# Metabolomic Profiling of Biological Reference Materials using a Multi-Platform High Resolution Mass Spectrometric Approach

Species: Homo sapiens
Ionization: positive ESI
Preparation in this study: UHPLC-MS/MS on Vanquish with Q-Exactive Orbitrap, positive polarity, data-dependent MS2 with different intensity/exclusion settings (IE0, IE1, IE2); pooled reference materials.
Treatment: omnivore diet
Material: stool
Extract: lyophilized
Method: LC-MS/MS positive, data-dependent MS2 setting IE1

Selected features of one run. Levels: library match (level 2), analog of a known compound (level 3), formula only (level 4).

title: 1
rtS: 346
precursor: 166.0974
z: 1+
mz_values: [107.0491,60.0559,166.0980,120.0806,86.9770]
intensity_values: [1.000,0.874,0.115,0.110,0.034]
annotation: ["C7H7O+ (loss of CH5N3)",null,"precursor",null,null]
Call: Likely formula C8H11N3O ([M+H]+, ion C8H12N3O+).
Structure candidates for C8H11N3O [M+H]+, most likely first: 23% 2-[(4-hydroxyphenyl)methyl]guanidine, NC(N)=NCc1ccc(O)cc1; 13% CN=NNCc1ccccc1O (in silico); 3% CN=NNCc1ccc(O)cc1 (in silico); 61% other

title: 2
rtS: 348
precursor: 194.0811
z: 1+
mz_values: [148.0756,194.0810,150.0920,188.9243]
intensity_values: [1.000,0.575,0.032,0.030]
annotation: ["C9H10NO+ (loss of CH2O2)","precursor",null,null]
Call: Ion formula C10H12NO3+; adduct and structure open.

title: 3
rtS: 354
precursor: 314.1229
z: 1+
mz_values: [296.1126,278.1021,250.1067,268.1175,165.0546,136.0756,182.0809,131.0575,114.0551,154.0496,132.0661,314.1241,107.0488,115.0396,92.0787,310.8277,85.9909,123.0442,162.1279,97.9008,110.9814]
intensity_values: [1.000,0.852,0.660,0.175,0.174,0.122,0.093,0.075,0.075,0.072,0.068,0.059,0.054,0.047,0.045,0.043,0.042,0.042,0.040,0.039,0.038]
annotation: ["C14H18NO6+ (loss of H2O)","C14H16NO5+ (loss of 2 H2O)","C13H16NO4+ (loss of CH2O2 + H2O)","C13H18NO5+ (loss of CH2O2)","C9H9O3+","C8H10NO+","C9H12NO3+",null,"C5H8NO2+","C7H8NO3+","C5H10NO3+","precursor","C7H7O+","C5H7O3+",null,null,null,"C7H7O2+","C11H16N+",null,null]
Call: Likely formula C14H19NO7 ([M+H]+, ion C14H20NO7+). Class: Carboxylic acids and derivatives.
Structure candidates for C14H19NO7 [M+H]+, most likely first: 10% O=C(O)C(Cc1ccc(O)cc1)NCC1(O)OCC(O)C1O (in silico); 7% O=C(O)C(Cc1ccc(O)cc1)NCC(=O)C(O)C(O)CO (in silico); 83% other

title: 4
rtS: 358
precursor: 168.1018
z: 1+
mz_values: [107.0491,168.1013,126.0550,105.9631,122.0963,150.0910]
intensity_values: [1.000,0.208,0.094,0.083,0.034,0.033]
annotation: ["C7H7O+ (loss of C2H7NO)","precursor","C6H8NO2+ (loss of C3H6)",null,null,null]
Call: Ion formula C9H14NO2+; adduct and structure open.

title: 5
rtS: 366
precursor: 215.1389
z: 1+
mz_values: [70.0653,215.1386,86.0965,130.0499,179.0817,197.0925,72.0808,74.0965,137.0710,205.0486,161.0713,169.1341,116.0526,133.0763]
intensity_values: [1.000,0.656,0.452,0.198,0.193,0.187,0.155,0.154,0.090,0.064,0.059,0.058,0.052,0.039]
annotation: ["C4H8N+","precursor","C5H12N+","C5H8NO3+ (loss of C5H11N)",null,null,"C4H10N+","C4H12N+","C7H9N2O+ (loss of C3H10O2)",null,null,"C9H17N2O+ (loss of CH2O2)",null,null]
Call: Likely formula C10H18N2O3 ([M+H]+, ion C10H19N2O3+). Class: Carboxylic acids and derivatives.
Structure candidates for C10H18N2O3 [M+H]+, most likely first: 36% H-Pro-Val-OH, CC(C)C(NC(=O)C1CCCN1)C(=O)O; 64% other

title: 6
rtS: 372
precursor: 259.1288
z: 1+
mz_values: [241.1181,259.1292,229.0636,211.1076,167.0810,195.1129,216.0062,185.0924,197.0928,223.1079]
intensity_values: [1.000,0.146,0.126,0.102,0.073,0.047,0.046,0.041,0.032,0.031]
annotation: ["C11H17N2O4+ (loss of H2O)","precursor",null,"C10H15N2O3+ (loss of CH4O2)","C8H11N2O2+ (loss of C3H8O3)","C10H15N2O2+ (loss of CH2O2 + H2O)",null,"C8H13N2O3+ (loss of C3H6O2)",null,null]
Call: Likely formula C11H18N2O5 ([M+H]+, ion C11H19N2O5+).

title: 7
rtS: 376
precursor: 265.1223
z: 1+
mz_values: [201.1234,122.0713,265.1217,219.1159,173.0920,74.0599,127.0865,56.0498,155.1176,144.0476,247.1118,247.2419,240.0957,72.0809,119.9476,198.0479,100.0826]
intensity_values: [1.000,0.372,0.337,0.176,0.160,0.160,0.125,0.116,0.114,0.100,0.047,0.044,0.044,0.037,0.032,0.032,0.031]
annotation: ["C9H17N2O3+ (loss of CH4OS)",null,"precursor","C9H19N2O2S+ (loss of CH2O2)","C7H13N2O3+ (loss of C3H8OS)","C3H8NO+","C6H11N2O+","C3H6N+","C8H15N2O+","C6H10NOS+","C10H19N2O3S+ (loss of H2O)",null,null,null,null,null,null]
Call: Likely formula C10H20N2O4S ([M+H]+, ion C10H21N2O4S+).
Structure candidates for C10H20N2O4S [M+H]+, most likely first: 19% CC(C)C(NC(=O)C(N)CCS(C)=O)C(=O)O (in silico); 81% other

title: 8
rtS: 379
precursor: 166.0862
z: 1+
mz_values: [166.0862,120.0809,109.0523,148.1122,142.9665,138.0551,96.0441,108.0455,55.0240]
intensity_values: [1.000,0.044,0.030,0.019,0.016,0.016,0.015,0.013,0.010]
annotation: ["precursor","C8H10N+ (loss of CH2O2)","C6H7NO+•",null,null,"C7H8NO2+ (loss of C2H4)","C5H6NO+ (loss of C4H6O)",null,null]
Call: Likely formula C9H11NO2 ([M+H]+, ion C9H12NO2+).
Structure candidates for C9H11NO2 [M+H]+, most likely first: 15% 2,3,5,6-tetrahydro-1H-indole-2-carboxylic acid, O=C(O)C1CC2=CCCC=C2N1; 8% Phenylalanine, NC(Cc1ccccc1)C(=O)O; 77% other

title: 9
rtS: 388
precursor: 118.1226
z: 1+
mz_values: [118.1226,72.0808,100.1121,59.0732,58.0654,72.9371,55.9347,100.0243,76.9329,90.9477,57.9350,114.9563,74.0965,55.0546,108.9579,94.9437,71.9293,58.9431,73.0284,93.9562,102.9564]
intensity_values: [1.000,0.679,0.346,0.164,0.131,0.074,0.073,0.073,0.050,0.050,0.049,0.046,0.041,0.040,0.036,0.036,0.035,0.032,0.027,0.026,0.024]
annotation: ["precursor","C4H10N+ (loss of C2H6O)","C6H14N+ (loss of H2O)",null,"C3H8N+ (loss of C3H8O)",null,null,null,null,null,null,null,"C4H12N+ (loss of C2H4O)","C4H7+ (loss of C2H9NO)",null,null,null,null,null,null,null]
Call: Ion formula C6H16NO+; adduct and structure open. Class: Organonitrogen compounds.
Structure candidates for C6H15NO [M+H]+, most likely first: 28% N,N-Diethylethanolamine, CCN(CC)CCO; 72% other

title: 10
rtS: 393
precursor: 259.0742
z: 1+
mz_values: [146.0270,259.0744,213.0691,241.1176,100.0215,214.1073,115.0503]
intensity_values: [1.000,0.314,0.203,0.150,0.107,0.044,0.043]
annotation: ["C5H8NO2S+","precursor","C9H13N2O2S+ (loss of CH2O2)",null,"C4H6NS+",null,"C4H7N2O2+"]
Call: Best ion formula, uncertain: C10H15N2O4S+.

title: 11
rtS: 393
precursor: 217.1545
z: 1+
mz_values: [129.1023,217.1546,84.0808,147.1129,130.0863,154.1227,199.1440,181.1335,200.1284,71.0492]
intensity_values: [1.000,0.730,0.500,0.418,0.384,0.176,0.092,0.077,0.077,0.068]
annotation: ["C6H13N2O+ (loss of C4H8O2)","precursor","C5H10N+","C6H15N2O2+ (loss of C4H6O)","C6H12NO2+ (loss of C4H9NO)","C9H16NO+ (loss of CH5NO2)","C10H19N2O2+ (loss of H2O)","C10H17N2O+ (loss of 2 H2O)","C10H18NO3+ (loss of NH3)","C4H7O+"]
Call: C10H20N2O3, seen as [M+H]+. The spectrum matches Lys-C4:0, CCCC(=O)NC(CCCCN)C(=O)O (MSI level 2). The spectrum does not separate it from C4:0 N-Acyl Lysine (CCCC(=O)NCCCCC(N)C(=O)O).

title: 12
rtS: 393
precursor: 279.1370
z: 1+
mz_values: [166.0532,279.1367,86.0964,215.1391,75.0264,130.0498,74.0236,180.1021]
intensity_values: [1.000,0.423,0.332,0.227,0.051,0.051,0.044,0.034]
annotation: ["C5H12NO3S+","precursor","C5H12N+","C10H19N2O3+ (loss of CH4OS)","C3H7S+","C5H8NO3+","C2H4NO2+",null]
Call: Likely formula C11H22N2O4S ([M+H]+, ion C11H23N2O4S+). Class: Carboxylic acids and derivatives.
Structure candidates for C11H22N2O4S [M+H]+, most likely first: 39% Ile-Met(O), CCC(C)C(N)C(=O)NC(CC[S+](C)[O-])C(=O)O; 18% CC(C)CC(N)C(=O)NC(CCS(C)=O)C(=O)O; 43% other

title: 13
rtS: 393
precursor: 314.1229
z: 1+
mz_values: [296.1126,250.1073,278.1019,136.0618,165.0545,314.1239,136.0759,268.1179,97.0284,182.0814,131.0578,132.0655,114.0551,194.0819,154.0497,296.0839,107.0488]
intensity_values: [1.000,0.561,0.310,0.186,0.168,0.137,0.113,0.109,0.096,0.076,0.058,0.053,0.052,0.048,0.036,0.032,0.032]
annotation: ["C14H18NO6+ (loss of H2O)","C13H16NO4+ (loss of CH2O2 + H2O)","C14H16NO5+ (loss of 2 H2O)",null,"C9H9O3+","precursor","C8H10NO+","C13H18NO5+ (loss of CH2O2)","C5H5O2+","C9H12NO3+",null,"C5H10NO3+","C5H8NO2+","C10H12NO3+",null,null,null]
Call: Likely formula C14H19NO7 ([M+H]+, ion C14H20NO7+). Class: Carboxylic acids and derivatives.
Structure candidates for C14H19NO7 [M+H]+, most likely first: 13% O=C(O)C(Cc1ccc(O)cc1)NCC1(O)OCC(O)C1O (in silico); 6% O=C(O)C(Cc1ccc(O)cc1)NCC(=O)C(O)C(O)CO (in silico); 81% other

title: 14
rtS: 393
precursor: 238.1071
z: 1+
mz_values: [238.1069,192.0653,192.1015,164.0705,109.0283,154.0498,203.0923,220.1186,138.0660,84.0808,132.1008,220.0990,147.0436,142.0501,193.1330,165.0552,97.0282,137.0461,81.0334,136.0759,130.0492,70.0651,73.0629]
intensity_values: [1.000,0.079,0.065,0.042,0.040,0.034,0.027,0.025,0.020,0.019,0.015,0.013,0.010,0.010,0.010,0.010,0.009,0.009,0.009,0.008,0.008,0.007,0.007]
annotation: ["precursor","C10H10NO3+ (loss of C2H6O)","C11H14NO2+ (loss of CH2O2)","C9H10NO2+ (loss of C3H6O2)","C6H5O2+","C7H8NO3+ (loss of C5H8O)",null,null,null,"C5H10N+",null,null,"C9H7O2+ (loss of C3H9NO2)","C6H8NO3+ (loss of C6H8O)",null,"C9H9O3+ (loss of C3H7NO)","C5H5O2+","C7H7NO2+•","C5H5O+","C8H10NO+","C5H8NO3+","C4H8N+",null]
Call: Likely formula C12H15NO4 ([M+H]+, ion C12H16NO4+).

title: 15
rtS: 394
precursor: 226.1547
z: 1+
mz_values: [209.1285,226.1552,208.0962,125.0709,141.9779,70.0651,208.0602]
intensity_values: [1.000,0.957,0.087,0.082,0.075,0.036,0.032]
annotation: ["C11H17N2O2+ (loss of NH3)","precursor",null,"C6H9N2O+",null,null,null]
Call: Ion formula C11H20N3O2+; adduct and structure open.

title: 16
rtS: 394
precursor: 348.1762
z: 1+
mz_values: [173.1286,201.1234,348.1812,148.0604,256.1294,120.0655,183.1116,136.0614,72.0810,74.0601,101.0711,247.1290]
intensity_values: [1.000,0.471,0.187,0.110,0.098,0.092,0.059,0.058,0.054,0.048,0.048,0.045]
annotation: ["C8H17N2O2+","C9H17N2O3+",null,"C5H10NO4+","C11H18N3O4+ (loss of C3H8O3)","C4H10NO3+",null,null,"C4H10N+","C3H8NO+","C4H9N2O+","C10H19N2O5+"]
Call: Likely formula C14H25N3O7 ([M+H]+, ion C14H26N3O7+).
Structure candidates for C14H25N3O7 [M+H]+, most likely first: 53% Thr-Val-Glu, CC(C)C(NC(=O)C(N)C(C)O)C(=O)NC(CCC(=O)O)C(=O)O; 47% other

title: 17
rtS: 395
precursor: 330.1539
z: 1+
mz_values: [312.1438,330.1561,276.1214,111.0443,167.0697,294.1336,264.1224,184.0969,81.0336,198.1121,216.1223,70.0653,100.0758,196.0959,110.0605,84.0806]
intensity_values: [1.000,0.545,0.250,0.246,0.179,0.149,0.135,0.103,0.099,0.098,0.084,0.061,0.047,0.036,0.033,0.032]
annotation: ["C15H22NO6+ (loss of H2O)","precursor",null,"C6H7O2+","C9H11O3+","C15H20NO5+ (loss of 2 H2O)","C14H18NO4+ (loss of CH6O3)","C9H14NO3+","C5H5O+","C10H16NO3+","C10H18NO4+","C4H8N+","C5H10NO+",null,null,null]
Call: Likely formula C15H23NO7 ([M+H]+, ion C15H24NO7+).

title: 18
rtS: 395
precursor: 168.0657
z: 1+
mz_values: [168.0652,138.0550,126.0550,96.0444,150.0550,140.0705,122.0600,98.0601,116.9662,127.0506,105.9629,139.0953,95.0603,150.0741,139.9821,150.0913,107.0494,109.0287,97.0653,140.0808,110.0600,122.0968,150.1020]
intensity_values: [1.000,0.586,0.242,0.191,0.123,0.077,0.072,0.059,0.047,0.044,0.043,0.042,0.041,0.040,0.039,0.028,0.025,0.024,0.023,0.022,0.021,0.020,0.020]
annotation: ["precursor","C7H8NO2+ (loss of CH2O)","C6H8NO2+ (loss of C2H2O)","C5H6NO+ (loss of C3H4O2)","C8H8NO2+ (loss of H2O)","C7H10NO2+ (loss of CO)","C7H8NO+ (loss of CH2O2)","C5H8NO+ (loss of C3H2O2)",null,null,null,null,null,null,null,null,"C7H7O+ (loss of CH3NO2)","C6H5O2+ (loss of C2H5NO)",null,null,null,null,null]
Call: Ion formula C8H10NO3+; adduct and structure open.
